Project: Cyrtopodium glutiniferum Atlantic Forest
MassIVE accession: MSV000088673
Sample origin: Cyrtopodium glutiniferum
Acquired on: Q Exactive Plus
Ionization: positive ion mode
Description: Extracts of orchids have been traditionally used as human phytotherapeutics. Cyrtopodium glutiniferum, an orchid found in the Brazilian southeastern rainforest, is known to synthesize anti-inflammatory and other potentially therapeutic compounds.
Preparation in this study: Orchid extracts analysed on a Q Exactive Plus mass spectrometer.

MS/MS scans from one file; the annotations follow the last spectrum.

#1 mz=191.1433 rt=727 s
58.066 16
69.034 13 C4H5O+
95.086 12 C7H11+ loss of C6H8O
105.071 38 C8H9+ loss of C5H10O
107.086 18 C8H11+ loss of C5H8O
121.102 13 C9H13+ loss of C4H6O
131.086 13 C10H11+ loss of C3H8O
133.065 77 C9H9O+ loss of C4H10
133.102 19 C10H13+ loss of C3H6O
135.081 14 C9H11O+ loss of C4H8
145.102 13 C11H13+ loss of C2H6O
149.096 14 C10H13O+ loss of C3H6
173.133 33 C13H17+ loss of H2O
191.143 100 precursor
#2 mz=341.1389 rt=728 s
137.060 100 C8H9O2+
138.064 10
161.060 23 C10H9O2+
175.076 45 C11H11O2+
187.076 9 C12H11O2+
199.076 9 C13H11O2+
219.081 9 C16H11O+
231.081 6 C17H11O+
251.107 11 C17H15O2+ loss of C3H6O3
279.103 8 C18H15O3+ loss of C2H6O2
291.102 7 C19H15O3+ loss of CH6O2
311.129 18 C19H19O4+ loss of CH2O
323.128 8
341.139 22 precursor
#3 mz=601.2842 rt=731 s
107.050 1
167.071 4 C9H11O3+
203.053 1
305.084 2
350.892 1
365.107 25 C12H22NaO11+
366.112 3
435.150 1 C16H28NaO12+
439.227 1
473.763 1
497.274 2 C24H42NaO9+
515.283 1
584.306 1
601.285 100 precursor
#4 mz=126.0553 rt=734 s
69.071 2
71.050 1
80.050 5 C5H6N+ loss of CH2O2
81.034 3 C5H5O+ loss of CH3NO
84.960 1
98.061 1
108.045 38 C6H6NO+ loss of H2O
109.029 2 C6H5O2+ loss of NH3
109.048 4
109.077 1
109.102 3
126.056 100 precursor
#5 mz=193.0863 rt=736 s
82.066 10
91.055 15 C7H7+
98.061 25
105.071 76 C8H9+ loss of C3H4O3
106.074 11
115.055 11 C9H7+ loss of C2H6O3
133.065 78 C9H9O+ loss of C2H4O2
133.102 19
134.069 15
135.045 29 C8H7O2+ loss of C3H6O
138.055 28
161.060 100 C10H9O2+ loss of CH4O
162.064 16
193.083 22
#6 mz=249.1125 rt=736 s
93.071 7 C7H9+
107.086 8 C8H11+
117.071 11 C9H9+
129.071 13 C10H9+
131.086 14 C10H11+
145.065 16 C10H9O+
157.065 8 C11H9O+ loss of C3H8O3
159.081 24 C11H11O+ loss of C3H6O3
171.081 7 C12H11O+ loss of C2H6O3
187.076 14 C12H11O2+ loss of C2H6O2
189.092 9 C12H13O2+ loss of C2H4O2
204.080 10 C12H12O3+•
231.101 7
249.112 100 precursor
#7 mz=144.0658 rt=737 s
62.930 6
69.034 6 C4H5O+ loss of C2H5NO2
70.066 12 C4H8N+ loss of C2H2O3
84.045 12 C4H6NO+ loss of C2H4O2
85.029 13 C4H5O2+ loss of C2H5NO
86.024 6 C3H4NO2+ loss of C3H6O
96.045 11 C5H6NO+ loss of CH4O2
97.029 5 C5H5O2+ loss of CH5NO
98.061 39 C5H8NO+ loss of CH2O2
98.097 18
99.045 11 C5H7O2+ loss of CH3NO
121.967 25
126.056 23 C6H8NO2+ loss of H2O
144.066 100 precursor
#8 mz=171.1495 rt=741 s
55.055 8 C4H7+
72.045 67 C3H6NO+ loss of C6H13N
73.049 4
83.086 21 C6H11+ loss of C3H8N2O
89.072 77 C3H9N2O+ loss of C6H10
90.075 4
98.061 8 C5H8NO+ loss of C4H11N
111.056 5
126.056 36
126.092 5 C7H12NO+ loss of C2H7N
148.977 6
153.066 6
154.087 4
171.150 100 precursor
#9 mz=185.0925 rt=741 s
71.050 44 C4H7O+
79.055 31 C6H7+
81.071 27 C6H9+
93.071 39 C7H9+ loss of CH4N2O3
107.061 43 C6H7N2+ loss of C2H6O3
121.077 58 C7H9N2+ loss of CH2O2 + H2O
121.102 41
122.061 31 C7H8NO+ loss of CH5NO2
126.055 76 C6H8NO2+ loss of C2H5NO
139.112 53
144.066 90 C6H10NO3+ loss of C2H3N
149.071 100 C8H9N2O+ loss of 2 H2O
167.082 75 C8H11N2O2+ loss of H2O
185.093 68 precursor
#10 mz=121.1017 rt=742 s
67.055 10 C5H7+ loss of C4H6
79.055 30 C6H7+ loss of C3H6
80.050 9
91.055 34 C7H7+ loss of C2H6
93.046 13
93.071 87 C7H9+ loss of C2H4
94.042 7
94.066 24
94.074 13
95.050 8
103.055 23
105.071 59 C8H9+ loss of CH4
119.086 7
121.102 100 precursor
#11 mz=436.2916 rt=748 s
81.071 14 C6H9+
85.029 15 C4H5O2+
95.086 19 C7H11+
105.071 16 C8H9+
107.050 20 C7H7O+
109.102 13 C8H13+
119.086 11 C9H11+
133.102 11 C10H13+
147.117 15 C11H15+
203.180 100 C15H23+
204.183 19
221.191 65 C15H25O+
290.212 11 C18H28NO2+
331.164 17
#12 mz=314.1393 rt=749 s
91.055 8 C7H7+ benzyl/tropylium
93.071 10 C7H9+
117.034 10 C8H5O+
119.050 11
121.065 67 C8H9O+
122.069 6
145.029 53 C9H5O2+
146.032 6
147.044 69
148.048 8
151.076 5
177.055 100 C10H9O3+ feruloyl acylium
178.059 13
314.140 62 precursor
#13 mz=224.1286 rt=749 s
58.066 13 C3H8N+
60.082 8 C3H10N+
79.055 20 C6H7+
81.034 11 C5H5O+
91.055 15 C7H7+
93.071 60 C7H9+
95.050 9 C6H7O+
119.050 8 C8H7O+
121.065 24 C8H9O+
161.108 9
165.055 40 C9H9O3+ loss of C3H9N
189.103 8
207.117 8
224.129 100 precursor
#14 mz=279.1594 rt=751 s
57.071 11 C4H9+
81.071 2
87.045 5 C4H7O2+
91.055 2
95.086 6 C7H11+
109.065 2
135.080 2
149.024 100 C8H5O3+
150.027 11
167.034 2
168.042 2
251.106 2
262.142 22
279.157 25
#15 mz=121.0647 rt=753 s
53.039 6 C4H5+ loss of C4H4O
79.055 16 C6H7+ loss of C2H2O
80.050 4
91.055 30 C7H7+ loss of CH2O
93.045 7
93.071 61 C7H9+ loss of CO
94.042 5
94.066 12
94.074 8
95.050 8 C6H7O+ loss of C2H2
103.055 33 C8H7+ loss of H2O
104.058 4
105.071 14
121.065 100 precursor
#16 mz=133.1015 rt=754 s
70.066 1
78.047 2
79.055 2
88.076 2
91.055 5 C7H7+ loss of C3H6
93.071 10 C7H9+ loss of C3H4
94.074 1
103.055 1
105.071 100 C8H9+ loss of C2H4
106.042 1
106.074 13
116.071 2
117.070 1
133.102 60 precursor
#17 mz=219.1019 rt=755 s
81.071 46 C6H9+
95.086 44 C7H11+
105.071 56 C8H9+
107.086 45 C8H11+
119.086 51 C9H11+
131.086 51 C10H11+ loss of C3H4O3
133.102 45 C10H13+ loss of C3H2O3
135.117 45 C10H15+ loss of C3O3
145.102 65 C11H13+ loss of C2H2O3
159.117 56
174.068 46 C11H10O2+•
189.092 95 C12H13O2+ loss of CH2O
201.164 47
219.101 100 precursor
#18 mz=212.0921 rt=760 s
70.066 12 C4H8N+
81.035 12 C5H5O+
81.071 21 C6H9+
88.077 100 C4H10NO+
91.055 19 C7H7+
93.071 16 C7H9+
95.086 17 C7H11+
98.061 30 C5H8NO+
128.071 11 C6H10NO2+ loss of C4H4O2
135.117 13
138.092 14 C8H12NO+ loss of C2H2O3
177.103 14
194.082 28 C10H12NO3+ loss of H2O
212.092 32 precursor
#19 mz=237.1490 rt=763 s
67.055 55 C5H7+
69.071 30 C5H9+
79.055 31 C6H7+
81.071 52 C6H9+
91.055 28 C7H7+
93.071 52 C7H9+
95.086 80 C7H11+
105.071 28 C8H9+
107.086 35 C8H11+
109.102 36 C8H13+
159.117 28 C12H15+ loss of C2H6O3
173.133 28 C13H17+ loss of CH2O2 + H2O
219.139 33 C14H19O2+ loss of H2O
237.150 100 precursor
#20 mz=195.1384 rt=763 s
67.055 50 C5H7+
79.055 49 C6H7+
81.071 92 C6H9+
89.060 100
93.071 84 C7H9+
95.086 59 C7H11+
107.050 81 C7H7O+ loss of C5H12O
121.102 71 C9H13+ loss of C3H6O2
128.071 91
131.975 50
135.117 62 C10H15+ loss of C2H4O2
149.133 48 C11H17+ loss of CH2O2
163.039 47
178.086 64

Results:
1 (191.1433): Ion formula C13H19O+; adduct and structure open.
2 (341.1389): Ion formula C20H21O5+; adduct and structure open.
3 (601.2842): C27H46NaO13+; most likely C27H46O13 as [M+Na]+. No structure assigned.
4 (126.0553): Ion formula C6H8NO2+; adduct and structure open. Possibly an in-source product of 7.
5 (193.0863): Ion formula C11H13O3+; adduct and structure open.
6 (249.1125): Ion formula C14H17O4+; adduct and structure open.
7 (144.0658): Ion formula C6H10NO3+; adduct and structure open.
8 (171.1495): C9H19N2O+; most likely C9H18N2O as [M+H]+. No structure assigned.
Structure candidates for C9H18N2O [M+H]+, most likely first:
0.20 3-Cyclohexyl-1,1-dimethylurea, CN(C)C(=O)NC1CCCCC1
0.80 not listed
9 (185.0925): Ion formula C8H13N2O3+; adduct and structure open.
10 (121.1017): Ion formula C9H13+; adduct and structure open.
11 (436.2916): C21H42NO8+; most likely C21H38O8 as [M+NH4]+. No structure assigned.
12 (314.1393): feruloyltyramine, C18H19NO4, [M+H]+, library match (level 2). SMILES COc1cc(C=CC(=O)NCCc2ccc(O)cc2)ccc1O
13 (224.1286): Ion formula C12H18NO3+; adduct and structure open.
14 (279.1594): C16H23O4+; most likely C16H22O4 as [M+H]+. No structure assigned.
Structure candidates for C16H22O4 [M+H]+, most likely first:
0.16 Dibutyl phthalate, CCCCOC(=O)c1ccccc1C(=O)OCCCC
0.10 Diisobutyl phthalate, CC(C)COC(=O)c1ccccc1C(=O)OCC(C)C
0.03 Di-tert-butyl phthalate, CC(C)(C)OC(=O)c1ccccc1C(=O)OC(C)(C)C
0.71 not listed
15 (121.0647): Ion formula C8H9O+; adduct and structure open. Possibly an in-source product of 13.
16 (133.1015): Ion formula C10H13+; adduct and structure open.
17 (219.1019): Ion formula C13H15O3+; adduct and structure open.
18 (212.0921): Ion formula C10H14NO4+; adduct and structure open.
19 (237.1490): Ion formula C14H21O3+; adduct and structure open.
20 (195.1384): Ion formula C12H19O2+; adduct and structure open.
